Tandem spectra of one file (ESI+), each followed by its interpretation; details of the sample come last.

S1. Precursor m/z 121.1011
[55.0547,606] [C4H7+ (loss of C5H6)]; [67.0545,3298] [C5H7+ (loss of C4H6)]; [79.0544,7895] [C6H7+ (loss of C3H6)]; [91.0542,1308] [C7H7+ (loss of C2H6)]; [93.0699,9999] [C7H9+ (loss of C2H4)]; [105.0697,471] [C8H9+ (loss of CH4)]; [121.1011,9047] [C9H13+ precursor]
ID: Ion formula C9H13+; adduct and structure open. tR 4.8 min.

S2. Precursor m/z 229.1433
[57.0339,1578] [C3H5O+ (loss of C9H16O3)]; [67.0545,5405] [C5H7+ (loss of C7H14O4)]; [81.0700,1123] [C6H9+ (loss of C6H12O4)]; [83.0856,708] [C6H11+ (loss of C6H10O4)]; [91.0541,648] [C7H7+ (loss of C5H14O4)]; [95.0854,909] [C7H11+ (loss of C5H10O4)]; [109.1012,9999] [C8H13+ (loss of C4H8O4)]; [119.0853,865] [C9H11+ (loss of C3H10O4)]; [155.0852,708]; [155.1068,752] [C9H15O2+ (loss of C3H6O2)]; [169.1012,597]; [173.1172,2296] [C9H17O3+ (loss of C3H4O)]; [229.1422,2866] [C12H21O4+ precursor]
ID: C12H21O4+; most likely C12H20O4 as [M+H]+. No structure assigned. tR 4.6 min.

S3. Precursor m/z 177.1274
[67.0545,1130] [C5H7+ (loss of C7H10O)]; [79.0543,1927] [C6H7+ (loss of C6H10O)]; [81.0699,1044] [C6H9+ (loss of C6H8O)]; [91.0542,1485] [C7H7+ (loss of C5H10O)]; [93.0699,3132] [C7H9+ (loss of C5H8O)]; [105.0700,1461] [C8H9+ (loss of C4H8O)]; [107.0493,2245] [C7H7O+ (loss of C5H10)]; [107.0856,1427] [C8H11+ (loss of C4H6O)]; [117.0698,2573] [C9H9+ (loss of C3H8O)]; [119.0491,976] [C8H7O+ (loss of C4H10)]; [121.0647,910] [C8H9O+ (loss of C4H8)]; [121.1014,1232] [C9H13+ (loss of C3H4O)]; [131.0854,2158] [C10H11+ (loss of C2H6O)]; [133.0645,696] [C9H9O+ (loss of C3H8)]; [133.1010,1383] [C10H13+ (loss of C2H4O)]; [135.0804,1103] [C9H11O+ (loss of C3H6)]; [135.1168,646] [C10H15+ (loss of C2H2O)]; [149.0964,1582] [C10H13O+ (loss of C2H4)]; [149.1331,1110] [C11H17+ (loss of CO)]; [159.0804,933]; [159.1169,2614] [C12H15+ (loss of H2O)]; [177.1274,9999] [C12H17O+ precursor]
ID: Ion formula C12H17O+; adduct and structure open. tR 4.9 min.

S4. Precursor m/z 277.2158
[67.0545,2790] [C5H7+]; [69.0701,1719] [C5H9+]; [71.0857,1333] [C5H11+]; [79.0544,2517] [C6H7+ (loss of C12H22O2)]; [81.0701,2519] [C6H9+ (loss of C12H20O2)]; [83.0857,1321] [C6H11+ (loss of C12H18O2)]; [91.0544,1371] [C7H7+ (loss of C11H22O2)]; [93.0698,4821] [C7H9+ (loss of C11H20O2)]; [95.0856,2514] [C7H11+ (loss of C11H18O2)]; [105.0698,1675] [C8H9+ (loss of C10H20O2)]; [107.0857,3845] [C8H11+ (loss of C10H18O2)]; [109.1012,1590] [C8H13+ (loss of C10H16O2)]; [119.0857,1473] [C9H11+ (loss of C9H18O2)]; [121.1008,3352] [C9H13+ (loss of C9H16O2)]; [129.0698,1056] [C10H9+ (loss of C8H20O2)]; [131.0853,1109] [C10H11+ (loss of C8H18O2)]; [133.1012,1606] [C10H13+ (loss of C8H16O2)]; [135.1168,3032] [C10H15+ (loss of C8H14O2)]; [147.1168,1915] [C11H15+ (loss of C7H14O2)]; [149.1329,2285] [C11H17+ (loss of C7H12O2)]; [259.2056,1622] [C18H27O+ (loss of H2O)]; [277.2158,9999] [C18H29O2+ precursor]
ID: Ion formula C18H29O2+; adduct and structure open. tR 4.7 min.

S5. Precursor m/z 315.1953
[71.0858,4177] [C5H11+]; [81.0703,1686] [C6H9+]; [91.0540,1061] [C7H7+]; [93.0701,890] [C7H9+]; [95.0856,1028] [C7H11+]; [105.0699,1080] [C8H9+]; [117.0696,933] [C9H9+ (loss of C11H18O3)]; [129.0694,806] [C10H9+ (loss of C10H18O3)]; [131.0852,1045] [C10H11+ (loss of C10H16O3)]; [133.0646,2378] [C9H9O+ (loss of C11H18O2)]; [143.0860,804] [C11H11+ (loss of C9H16O3)]; [147.0797,815] [C10H11O+ (loss of C10H16O2)]; [159.0808,780] [C11H11O+ (loss of C9H16O2)]; [173.0957,862] [C12H13O+ (loss of C8H14O2)]; [181.1011,826] [C14H13+ (loss of C6H14O3)]; [199.1118,2900] [C14H15O+ (loss of C6H12O2)]; [201.0912,2278] [C13H13O2+ (loss of C7H14O)]; [217.1219,3132] [C14H17O2+ (loss of C6H10O)]; [269.1897,774] [C19H25O+ (loss of CH2O2)]; [287.2009,775] [C19H27O2+ (loss of CO)]; [297.1841,5136] [C20H25O2+ (loss of H2O)]; [315.1944,9999] [C20H27O3+ precursor]
ID: Ion formula C20H27O3+; adduct and structure open. tR 4.5 min.

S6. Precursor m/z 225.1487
[67.0545,2529] [C5H7+ (loss of C8H14O3)]; [79.0545,1268] [C6H7+ (loss of C7H14O3)]; [81.0336,9999] [C5H5O+ (loss of C8H16O2)]; [81.0700,3462] [C6H9+ (loss of C7H12O3)]; [83.0492,2442] [C5H7O+ (loss of C8H14O2)]; [83.0857,2998] [C6H11+ (loss of C7H10O3)]; [91.0543,2563] [C7H7+ (loss of C6H14O3)]; [93.0697,1297] [C7H9+ (loss of C6H12O3)]; [95.0491,5097] [C6H7O+ (loss of C7H14O2)]; [95.0856,1219] [C7H11+ (loss of C6H10O3)]; [105.0701,2208] [C8H9+ (loss of C5H12O3)]; [109.0648,1323] [C7H9O+ (loss of C6H12O2)]; [119.0854,2788] [C9H11+ (loss of C4H10O3)]; [133.0647,2060]; [133.1011,2802] [C10H13+ (loss of C3H8O3)]; [147.0803,2365] [C10H11O+ (loss of C3H10O2)]; [151.1115,3901] [C10H15O+ (loss of C3H6O2)]; [179.1067,1315] [C11H15O2+ (loss of C2H6O)]; [192.9113,1265]; [193.1222,3449] [C12H17O2+ (loss of CH4O)]; [220.9057,2462]; [225.1473,1182] [C13H21O3+ precursor]
ID: C13H21O3+; most likely C13H20O3 as [M+H]+. No structure assigned. tR 4.6 min.
Chance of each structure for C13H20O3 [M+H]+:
methyl 8-(furan-2-yl)octanoate, COC(=O)CCCCCCCc1ccco1 0.27
1-(furan-2-yl)-6-methoxy-6-methylheptan-3-one, COC(C)(C)CCC(=O)CCc1ccco1 0.04
none of these 0.69

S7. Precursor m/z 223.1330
[67.0546,786] [C5H7+ (loss of C8H12O3)]; [79.0543,941] [C6H7+ (loss of C7H12O3)]; [81.0337,474] [C5H5O+ (loss of C8H14O2)]; [81.0700,841] [C6H9+ (loss of C7H10O3)]; [85.1013,493] [C6H13+ (loss of C7H6O3)]; [93.0702,479] [C7H9+ (loss of C6H10O3)]; [95.0127,9999] [C5H3O2+ (loss of C8H16O)]; [95.0491,1789] [C6H7O+ (loss of C7H12O2)]; [95.0855,2898] [C7H11+ (loss of C6H8O3)]; [107.0492,437] [C7H7O+ (loss of C6H12O2)]; [107.0856,868] [C8H11+ (loss of C5H8O3)]; [113.0961,875] [C7H13O+ (loss of C6H6O2)]; [117.0698,469] [C9H9+ (loss of C4H10O3)]; [135.0808,452] [C9H11O+ (loss of C4H8O2)]; [149.0596,433] [C9H9O2+ (loss of C4H10O)]; [163.0754,1055] [C10H11O2+ (loss of C3H8O)]; [205.1214,485] [C13H17O2+ (loss of H2O)]; [223.1319,3708] [C13H19O3+ precursor]
ID: Ion formula C13H19O3+; adduct and structure open. tR 4.7 min.

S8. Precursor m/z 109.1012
[55.0547,734] [C4H7+ (loss of C4H6)]; [67.0545,9999] [C5H7+ (loss of C3H6)]; [79.0544,659] [C6H7+ (loss of C2H6)]; [81.0700,2964] [C6H9+ (loss of C2H4)]; [109.1011,8651] [C8H13+ precursor]
ID: Ion formula C8H13+; adduct and structure open. tR 4.6 min.

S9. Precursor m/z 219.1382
[79.0543,2337] [C6H7+ (loss of C8H12O2)]; [81.0702,1060] [C6H9+ (loss of C8H10O2)]; [91.0541,3825] [C7H7+ (loss of C7H12O2)]; [93.0700,2093] [C7H9+ (loss of C7H10O2)]; [95.0856,956] [C7H11+ (loss of C7H8O2)]; [105.0697,2037] [C8H9+ (loss of C6H10O2)]; [107.0488,940] [C7H7O+ (loss of C7H12O)]; [107.0854,1204] [C8H11+ (loss of C6H8O2)]; [117.0698,2455] [C9H9+ (loss of C5H10O2)]; [121.0645,1049] [C8H9O+ (loss of C6H10O)]; [131.0854,4104] [C10H11+ (loss of C4H8O2)]; [141.0696,973] [C11H9+ (loss of C3H10O2)]; [145.0646,2529] [C10H9O+ (loss of C4H10O)]; [145.1010,4460] [C11H13+ (loss of C3H6O2)]; [149.0599,989] [C9H9O2+ (loss of C5H10)]; [155.0853,986] [C12H11+ (loss of C2H8O2)]; [159.0805,4504] [C11H11O+ (loss of C3H8O)]; [159.1171,2191] [C12H15+ (loss of C2H4O2)]; [176.0958,2395]; [201.0906,1155]; [201.1266,2120] [C14H17O+ (loss of H2O)]; [219.1378,9999] [C14H19O2+ precursor]
ID: Ion formula C14H19O2+; adduct and structure open. tR 5.0 min.

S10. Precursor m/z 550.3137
[60.0812,541] [C3H10N+]; [86.0965,1680] [C5H12N+]; [104.1070,2859] [C5H14NO+]; [124.9999,635] [C2H6O4P+]; [184.0733,9999] [C5H15NO4P+]
ID: Ion formula C26H49NO9P+; adduct and structure open. tR 4.7 min.

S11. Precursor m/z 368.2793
[60.0448,835] [C2H6NO+]; [67.0546,846] [C5H7+]; [69.0703,636] [C5H9+]; [71.0857,1821] [C5H11+]; [81.0700,1455] [C6H9+]; [93.0699,1505] [C7H9+]; [95.0857,1139] [C7H11+]; [99.0805,1664] [C6H11O+]; [105.0699,766] [C8H9+]; [107.0854,867] [C8H11+]; [135.1168,716] [C10H15+]; [139.1115,553] [C9H15O+]; [145.1007,510] [C11H13+]; [151.1124,631] [C10H15O+]; [259.2057,833] [C18H27O+ (loss of C3H11NO3)]; [276.2315,2153] [C18H30NO+ (loss of C3H8O3)]; [277.2133,1213]; [291.2318,1231] [C19H31O2+ (loss of C2H7NO2)]; [308.2579,9999] [C19H34NO2+ (loss of C2H4O2)]; [309.2625,992]; [368.2808,2925] [C21H38NO4+ precursor]
ID: Ion formula C21H38NO4+; adduct and structure open. tR 4.7 min.

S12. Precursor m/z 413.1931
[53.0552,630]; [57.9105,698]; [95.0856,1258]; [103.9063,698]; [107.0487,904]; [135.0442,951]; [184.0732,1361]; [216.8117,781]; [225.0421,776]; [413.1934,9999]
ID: Not annotated. tR 4.5 min.

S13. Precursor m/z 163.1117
[79.0544,3034] [C6H7+ (loss of C5H8O)]; [80.9302,950]; [81.0337,1278] [C5H5O+ (loss of C6H10)]; [81.0701,987] [C6H9+ (loss of C5H6O)]; [91.0542,1462] [C7H7+ (loss of C4H8O)]; [93.0697,3210] [C7H9+ (loss of C4H6O)]; [100.0243,1429]; [105.0699,927] [C8H9+ (loss of C3H6O)]; [107.0490,6860] [C7H7O+ (loss of C4H8)]; [107.0853,2059] [C8H11+ (loss of C3H4O)]; [113.9637,1667]; [117.0698,3310] [C9H9+ (loss of C2H6O)]; [121.0646,2990] [C8H9O+ (loss of C3H6)]; [121.1010,1250] [C9H13+ (loss of C2H2O)]; [121.9568,1643]; [135.0803,3886] [C9H11O+ (loss of C2H4)]; [135.1167,1014] [C10H15+ (loss of CO)]; [139.9819,1173]; [140.9722,904]; [145.0645,1267]; [145.1009,1788] [C11H13+ (loss of H2O)]; [163.1116,9999] [C11H15O+ precursor]
ID: Ion formula C11H15O+; adduct and structure open. tR 4.7 min.

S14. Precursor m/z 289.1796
[55.0547,853] [C4H7+]; [57.0339,1599] [C3H5O+]; [81.0700,1062] [C6H9+]; [91.0542,848] [C7H7+ (loss of C11H18O3)]; [93.0698,882] [C7H9+ (loss of C11H16O3)]; [105.0701,1271] [C8H9+ (loss of C10H16O3)]; [107.0856,1037] [C8H11+ (loss of C10H14O3)]; [119.0857,1383] [C9H11+ (loss of C9H14O3)]; [121.0647,1030] [C8H9O+ (loss of C10H16O2)]; [131.0853,951] [C10H11+ (loss of C8H14O3)]; [133.1011,856] [C10H13+ (loss of C8H12O3)]; [135.0804,936] [C9H11O+ (loss of C9H14O2)]; [145.1011,1126] [C11H13+ (loss of C7H12O3)]; [147.0801,1273] [C10H11O+ (loss of C8H14O2)]; [159.0803,2553] [C11H11O+ (loss of C7H14O2)]; [161.0957,1307] [C11H13O+ (loss of C7H12O2)]; [173.0961,978] [C12H13O+ (loss of C6H12O2)]; [177.0911,1814] [C11H13O2+ (loss of C7H12O)]; [233.1540,1065] [C15H21O2+ (loss of C3H4O)]; [261.1858,1077] [C17H25O2+ (loss of CO)]; [271.1697,1662] [C18H23O2+ (loss of H2O)]; [289.1796,9999] [C18H25O3+ precursor]
ID: Ion formula C18H25O3+; adduct and structure open. tR 4.8 min.

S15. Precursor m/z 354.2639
[60.0447,476] [C2H6NO+]; [67.0546,631] [C5H7+]; [79.0544,728] [C6H7+]; [81.0700,2279] [C6H9+]; [91.0539,448] [C7H7+]; [93.0698,1526] [C7H9+]; [95.0488,679] [C6H7O+]; [95.0852,618] [C7H11+]; [99.0801,509] [C6H11O+]; [107.0856,494] [C8H11+]; [109.1009,730] [C8H13+]; [117.0699,527] [C9H9+]; [135.1165,605] [C10H15+]; [151.0748,717] [C9H11O2+]; [177.1264,569] [C12H17O+ (loss of C8H19NO3)]; [225.1291,444]; [276.2314,1816] [C18H30NO+ (loss of C2H6O3)]; [277.2163,2438] [C18H29O2+ (loss of C2H7NO2)]; [294.2421,9999] [C18H32NO2+ (loss of C2H4O2)]; [300.1542,470]; [336.2539,756] [C20H34NO3+ (loss of H2O)]; [354.2657,1761] [C20H36NO4+ precursor]
ID: Ion formula C20H36NO4+; adduct and structure open. tR 4.7 min.

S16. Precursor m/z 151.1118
[53.0392,951] [C4H5+ (loss of C6H10O)]; [57.0703,683] [C4H9+ (loss of C6H6O)]; [67.0546,1670] [C5H7+ (loss of C5H8O)]; [68.9628,783]; [69.0702,550] [C5H9+ (loss of C5H6O)]; [79.0544,932] [C6H7+ (loss of C4H8O)]; [81.0336,3933] [C5H5O+ (loss of C5H10)]; [81.0700,1382] [C6H9+ (loss of C4H6O)]; [83.0493,403] [C5H7O+ (loss of C5H8)]; [88.0043,798]; [91.0542,965] [C7H7+ (loss of C3H8O)]; [93.0700,801] [C7H9+ (loss of C3H6O)]; [95.0492,2651] [C6H7O+ (loss of C4H8)]; [95.0853,915] [C7H11+ (loss of C3H4O)]; [105.0699,1842] [C8H9+ (loss of C2H6O)]; [107.0857,432] [C8H11+ (loss of C2H4O)]; [109.0649,1018] [C7H9O+ (loss of C3H6)]; [123.0440,392]; [123.0805,1349] [C8H11O+ (loss of C2H4)]; [133.0649,391]; [133.1010,604] [C10H13+ (loss of H2O)]; [151.1118,9999] [C10H15O+ precursor]
ID: Ion formula C10H15O+; adduct and structure open. tR 4.9 min.

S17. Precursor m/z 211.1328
[55.0547,1860] [C4H7+ (loss of C8H12O3)]; [67.0546,2036] [C5H7+ (loss of C7H12O3)]; [79.0544,2173] [C6H7+ (loss of C6H12O3)]; [81.0336,9999] [C5H5O+ (loss of C7H14O2)]; [81.0700,2744] [C6H9+ (loss of C6H10O3)]; [83.0493,3239] [C5H7O+ (loss of C7H12O2)]; [83.0856,4292] [C6H11+ (loss of C6H8O3)]; [91.0542,3078] [C7H7+ (loss of C5H12O3)]; [93.0699,1594] [C7H9+ (loss of C5H10O3)]; [95.0491,3862] [C6H7O+ (loss of C6H12O2)]; [105.0699,2103] [C8H9+ (loss of C4H10O3)]; [119.0857,1892] [C9H11+ (loss of C3H8O3)]; [128.9507,3491]; [129.0697,1571] [C10H9+ (loss of C2H10O3)]; [131.0855,1466] [C10H11+ (loss of C2H8O3)]; [133.1010,1860] [C10H13+ (loss of C2H6O3)]; [146.9612,2020]; [147.1166,1763] [C11H15+ (loss of CH2O2 + H2O)]; [157.1011,2228] [C12H13+ (loss of 3 H2O)]; [175.1116,2370] [C12H15O+ (loss of 2 H2O)]; [193.1221,4819] [C12H17O2+ (loss of H2O)]; [211.1329,2187] [C12H19O3+ precursor]
ID: Ion formula C12H19O3+; adduct and structure open. tR 4.6 min.

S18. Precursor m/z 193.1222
[67.0546,2125] [C5H7+ (loss of C7H10O2)]; [71.0858,1102] [C5H11+ (loss of C7H6O2)]; [79.0543,1894] [C6H7+ (loss of C6H10O2)]; [81.0336,7651] [C5H5O+ (loss of C7H12O)]; [81.0700,2113] [C6H9+ (loss of C6H8O2)]; [91.0542,3247] [C7H7+ (loss of C5H10O2)]; [93.0700,1345] [C7H9+ (loss of C5H8O2)]; [95.0491,4816] [C6H7O+ (loss of C6H10O)]; [105.0698,3706] [C8H9+ (loss of C4H8O2)]; [107.0491,1550] [C7H7O+ (loss of C5H10O)]; [109.0647,1343] [C7H9O+ (loss of C5H8O)]; [111.9684,1904]; [111.9843,1255]; [119.0853,2624] [C9H11+ (loss of C3H6O2)]; [133.0648,3693] [C9H9O+ (loss of C3H8O)]; [133.1009,3728] [C10H13+ (loss of C2H4O2)]; [135.0440,3476] [C8H7O2+ (loss of C4H10)]; [147.0806,1241] [C10H11O+ (loss of C2H6O)]; [147.1166,1991] [C11H15+ (loss of CH2O2)]; [165.1272,1725] [C11H17O+ (loss of CO)]; [175.1119,1578] [C12H15O+ (loss of H2O)]; [193.1221,9999] [C12H17O2+ precursor]
ID: Ion formula C12H17O2+; adduct and structure open. Possibly formed in the source. Possibly an in-source product of S17. tR 4.6 min.

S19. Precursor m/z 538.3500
[86.0963,1409] [C5H12N+]; [104.1068,1986] [C5H14NO+]; [184.0733,9999] [C5H15NO4P+]
ID: Lipid LPC 18:1;O (C26H52NO8P, [M+H]+); chains and positions are not fixed. tR 5.0 min.

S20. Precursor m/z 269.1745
[55.0547,1288] [C4H7+]; [57.0339,2405] [C3H5O+]; [67.0546,6425] [C5H7+]; [69.0702,1839] [C5H9+]; [79.0543,2905] [C6H7+ (loss of C9H18O4)]; [81.0700,9999] [C6H9+ (loss of C9H16O4)]; [83.0857,2138] [C6H11+ (loss of C9H14O4)]; [91.0543,2138] [C7H7+ (loss of C8H18O4)]; [93.0700,7197] [C7H9+ (loss of C8H16O4)]; [95.0855,2292] [C7H11+ (loss of C8H14O4)]; [97.0648,1470] [C6H9O+ (loss of C9H16O3)]; [107.0856,5024] [C8H11+ (loss of C7H14O4)]; [117.0695,2009] [C9H9+ (loss of C6H16O4)]; [121.1015,2312] [C9H13+ (loss of C6H12O4)]; [131.0855,1966] [C10H11+ (loss of C5H14O4)]; [133.1008,2051] [C10H13+ (loss of C5H12O4)]; [135.1167,1701] [C10H15+ (loss of C5H10O4)]; [149.1325,5688] [C11H17+ (loss of C4H8O4)]; [159.1169,2849] [C12H15+ (loss of C3H10O4)]; [177.1273,1551] [C12H17O+ (loss of C3H8O3)]; [195.1379,1800] [C12H19O2+ (loss of C3H6O2)]; [269.1724,4316] [C15H25O4+ precursor]
ID: Ion formula C15H25O4+; adduct and structure open. tR 4.6 min.

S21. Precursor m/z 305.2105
[67.0545,2279] [C5H7+]; [79.0543,1035] [C6H7+]; [81.0702,2502] [C6H9+]; [93.0700,2379] [C7H9+]; [95.0856,1290] [C7H11+]; [107.0853,3733] [C8H11+ (loss of C11H18O3)]; [119.0853,2189] [C9H11+ (loss of C10H18O3)]; [121.1009,1022] [C9H13+ (loss of C10H16O3)]; [131.0858,2289] [C10H11+ (loss of C9H18O3)]; [133.1013,2746] [C10H13+ (loss of C9H16O3)]; [135.0805,2297] [C9H11O+ (loss of C10H18O2)]; [145.1012,2651] [C11H13+ (loss of C8H16O3)]; [147.0806,2368] [C10H11O+ (loss of C9H18O2)]; [147.1165,1055] [C11H15+ (loss of C8H14O3)]; [149.0960,1168] [C10H13O+ (loss of C9H16O2)]; [157.1011,1201] [C12H13+ (loss of C7H16O3)]; [161.0965,1274] [C11H13O+ (loss of C8H16O2)]; [171.1172,1009] [C13H15+ (loss of C6H14O3)]; [175.1119,1326] [C12H15O+ (loss of C7H14O2)]; [227.1802,1064] [C17H23+ (loss of C2H6O3)]; [273.1846,7885] [C18H25O2+ (loss of CH4O)]; [305.2107,9999] [C19H29O3+ precursor]
ID: Ion formula C19H29O3+; adduct and structure open. tR 4.7 min.
Chance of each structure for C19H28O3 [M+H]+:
CCC#CCC1C(=O)C=CC1CCCCCCCC(=O)OC 0.10
methyl 12-hexa-1,3-dienoxydodeca-6,9,11-trienoate, CCC=CC=COC=CC=CCC=CCCCCC(=O)OC 0.04
none of these 0.86

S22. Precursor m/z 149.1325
[55.0182,384]; [67.0545,1537] [C5H7+ (loss of C6H10)]; [69.0701,986] [C5H9+ (loss of C6H8)]; [71.9295,473]; [79.0543,2546] [C6H7+ (loss of C5H10)]; [81.0699,4489] [C6H9+ (loss of C5H8)]; [83.0855,323] [C6H11+ (loss of C5H6)]; [89.9398,1645]; [91.0541,875] [C7H7+ (loss of C4H10)]; [93.0698,6171] [C7H9+ (loss of C4H8)]; [94.0731,331]; [95.0855,622] [C7H11+ (loss of C4H6)]; [105.0697,629] [C8H9+ (loss of C3H8)]; [107.0489,892]; [107.0854,4834] [C8H11+ (loss of C3H6)]; [107.9503,1523]; [121.0647,647]; [121.1011,2541] [C9H13+ (loss of C2H4)]; [125.9609,1351]; [130.9663,1886]; [131.0854,646]; [149.1324,9999] [C11H17+ precursor]
ID: Ion formula C11H17+; adduct and structure open. tR 4.4 min.

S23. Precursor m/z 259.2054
[81.0703,1324] [C6H9+ (loss of C12H18O)]; [93.0702,1442] [C7H9+ (loss of C11H18O)]; [105.0697,2374] [C8H9+ (loss of C10H18O)]; [117.0703,1443] [C9H9+ (loss of C9H18O)]; [119.0859,1510] [C9H11+ (loss of C9H16O)]; [129.0704,1501] [C10H9+ (loss of C8H18O)]; [131.0854,1876] [C10H11+ (loss of C8H16O)]; [133.1017,1391] [C10H13+ (loss of C8H14O)]; [143.0853,2112] [C11H11+ (loss of C7H16O)]; [145.1012,2502] [C11H13+ (loss of C7H14O)]; [147.1160,2293] [C11H15+ (loss of C7H12O)]; [157.1019,1490] [C12H13+ (loss of C6H14O)]; [159.1168,1133] [C12H15+ (loss of C6H12O)]; [161.1326,2210] [C12H17+ (loss of C6H10O)]; [171.1160,1720] [C13H15+ (loss of C5H12O)]; [173.1330,1589] [C13H17+ (loss of C5H10O)]; [185.1334,1356] [C14H17+ (loss of C4H10O)]; [199.1487,1399] [C15H19+ (loss of C3H8O)]; [207.8766,1529]; [225.8868,1150]; [241.1946,3156] [C18H25+ (loss of H2O)]; [259.2050,9999] [C18H27O+ precursor]
ID: Ion formula C18H27O+; adduct and structure open. tR 4.4 min.

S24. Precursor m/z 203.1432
[79.0544,1108] [C6H7+ (loss of C8H12O)]; [91.0542,3225] [C7H7+ (loss of C7H12O)]; [93.0701,944] [C7H9+ (loss of C7H10O)]; [97.1013,1017] [C7H13+ (loss of C7H6O)]; [105.0697,3183] [C8H9+ (loss of C6H10O)]; [107.0493,1123] [C7H7O+ (loss of C7H12)]; [117.0698,1752] [C9H9+ (loss of C5H10O)]; [119.0855,2602] [C9H11+ (loss of C5H8O)]; [129.0701,4484] [C10H9+ (loss of C4H10O)]; [131.0857,1889] [C10H11+ (loss of C4H8O)]; [133.0649,4841] [C9H9O+ (loss of C5H10)]; [133.1012,1825] [C10H13+ (loss of C4H6O)]; [143.0854,4018] [C11H11+ (loss of C3H8O)]; [147.0804,2968] [C10H11O+ (loss of C4H8)]; [157.0650,1008]; [157.1013,5278] [C12H13+ (loss of C2H6O)]; [161.0960,2458] [C11H13O+ (loss of C3H6)]; [175.0752,1000]; [175.1118,2101] [C12H15O+ (loss of C2H4)]; [185.0962,3166]; [185.1332,1109] [C14H17+ (loss of H2O)]; [203.1432,9999] [C14H19O+ precursor]
ID: Ion formula C14H19O+; adduct and structure open. tR 4.7 min.

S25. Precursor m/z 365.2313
[67.0545,690] [C5H7+]; [69.0702,533] [C5H9+]; [71.0858,1056] [C5H11+]; [79.0544,680] [C6H7+]; [81.0336,586] [C5H5O+]; [81.0701,862] [C6H9+]; [91.0542,751] [C7H7+]; [95.0493,512] [C6H7O+]; [95.0856,512] [C7H11+]; [99.0807,843] [C6H11O+]; [101.0598,1027] [C5H9O2+]; [105.0700,514] [C8H9+]; [107.0492,654] [C7H7O+]; [111.0441,810] [C6H7O2+]; [121.0649,856] [C8H9O+]; [129.0547,983] [C6H9O3+]; [137.0598,740] [C8H9O2+]; [151.1116,1029] [C10H15O+]; [157.1016,510] [C12H13+]; [203.1427,561] [C14H19O+ (loss of C7H14O4)]; [315.1957,737] [C20H27O3+ (loss of CH6O2)]; [365.2306,9999] [C21H33O5+ precursor]
ID: Ion formula C21H33O5+; adduct and structure open. tR 5.0 min.

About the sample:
Organism: Mus musculus
Acquired on: Q Exactive
Sex: female
Extract: methanol-water (1:1)
Method: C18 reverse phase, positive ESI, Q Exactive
Data set: ABX 3D Mouse Plates 17-21
